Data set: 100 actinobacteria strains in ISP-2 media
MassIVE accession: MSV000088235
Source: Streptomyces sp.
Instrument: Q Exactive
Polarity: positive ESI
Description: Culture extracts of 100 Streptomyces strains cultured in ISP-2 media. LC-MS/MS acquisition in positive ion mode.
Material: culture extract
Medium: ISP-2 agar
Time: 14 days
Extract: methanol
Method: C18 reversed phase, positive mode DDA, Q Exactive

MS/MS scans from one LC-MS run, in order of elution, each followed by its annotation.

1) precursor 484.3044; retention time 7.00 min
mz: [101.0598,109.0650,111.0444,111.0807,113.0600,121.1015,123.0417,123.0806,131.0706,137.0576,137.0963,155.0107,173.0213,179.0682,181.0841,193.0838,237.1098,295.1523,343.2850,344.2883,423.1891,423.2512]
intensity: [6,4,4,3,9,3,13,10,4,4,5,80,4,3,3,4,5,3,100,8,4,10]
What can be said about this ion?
The ion is C22H47NO8P+. Likely class: Glycerophospholipids.
Fragment ions: m/z 423.2512 C20H40O7P+; m/z 343.2850 C20H39O4+; m/z 155.0107 C3H8O5P+; m/z 137.0963 C9H13O+; m/z 131.0706 C6H11O3+; m/z 113.0600 C6H9O2+; m/z 109.0650 C7H9O+; m/z 101.0598 C5H9O2+

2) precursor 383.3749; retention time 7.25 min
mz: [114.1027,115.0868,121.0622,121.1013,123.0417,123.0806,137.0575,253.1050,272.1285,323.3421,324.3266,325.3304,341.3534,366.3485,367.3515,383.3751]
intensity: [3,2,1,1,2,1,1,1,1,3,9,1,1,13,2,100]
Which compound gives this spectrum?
C22H47N4O+; most likely C22H46N4O as [M+H]+. No structure assigned.
Fragment ions: m/z 383.3751 C22H47N4O+ precursor; m/z 366.3485 C22H44N3O+; m/z 341.3534 C21H45N2O+; m/z 324.3266 C21H42NO+; m/z 323.3421 C21H43N2+; m/z 121.1013 C9H13+; m/z 115.0868 C5H11N2O+; m/z 114.1027 C5H12N3+
Chance of each structure for C22H46N4O [M+H]+: CCCCCCCCCCCCCCCCC(=O)NCCCCNC(=N)N (in silico) (0.15); none of these (0.85)

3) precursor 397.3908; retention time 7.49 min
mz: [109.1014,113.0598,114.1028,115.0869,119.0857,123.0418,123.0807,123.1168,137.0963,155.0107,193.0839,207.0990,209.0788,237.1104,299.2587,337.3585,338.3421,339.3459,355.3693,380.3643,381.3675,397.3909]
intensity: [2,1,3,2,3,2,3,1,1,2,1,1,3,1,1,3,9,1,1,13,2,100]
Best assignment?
C23H49N4O+; most likely C23H48N4O as [M+H]+. No structure assigned.
Fragment ions: m/z 397.3909 C23H49N4O+ precursor; m/z 380.3643 C23H46N3O+; m/z 355.3693 C22H47N2O+; m/z 338.3421 C22H44NO+; m/z 337.3585 C22H45N2+; m/z 137.0963 C9H13O+; m/z 123.1168 C9H15+; m/z 119.0857 C9H11+; m/z 115.0869 C5H11N2O+; m/z 114.1028 C5H12N3+; m/z 109.1014 C8H13+
Chance of each structure for C23H48N4O [M+H]+: 5-(diaminomethylideneamino)-N-heptadecylpentanamide, CCCCCCCCCCCCCCCCCNC(=O)CCCCN=C(N)N (0.14); N-[6-(diaminomethylideneamino)hexyl]hexadecanamide, CCCCCCCCCCCCCCCC(=O)NCCCCCCN=C(N)N (0.04); N-[4-(diaminomethylideneamino)butyl]octadecanamide, CCCCCCCCCCCCCCCCCC(=O)NCCCCNC(=N)N (in silico) (0.03); none of these (0.79)

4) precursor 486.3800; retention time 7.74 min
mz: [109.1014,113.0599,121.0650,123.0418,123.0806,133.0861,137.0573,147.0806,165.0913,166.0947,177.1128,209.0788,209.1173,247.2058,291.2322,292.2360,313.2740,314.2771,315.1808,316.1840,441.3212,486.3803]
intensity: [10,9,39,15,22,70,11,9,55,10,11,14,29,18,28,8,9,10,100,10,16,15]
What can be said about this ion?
C27H52NO6+; most likely C27H48O6 as [M+NH4]+. No structure assigned.
Fragment ions: m/z 486.3803 C27H52NO6+ precursor; m/z 441.3212 C25H45O6+; m/z 315.1808 C16H27O6+; m/z 313.2740 C19H37O3+; m/z 247.2058 C17H27O+; m/z 209.1173 C12H17O3+; m/z 165.0913 C10H13O2+; m/z 147.0806 C10H11O+; m/z 121.0650 C8H9O+; m/z 113.0599 C6H9O2+; m/z 109.1014 C8H13+
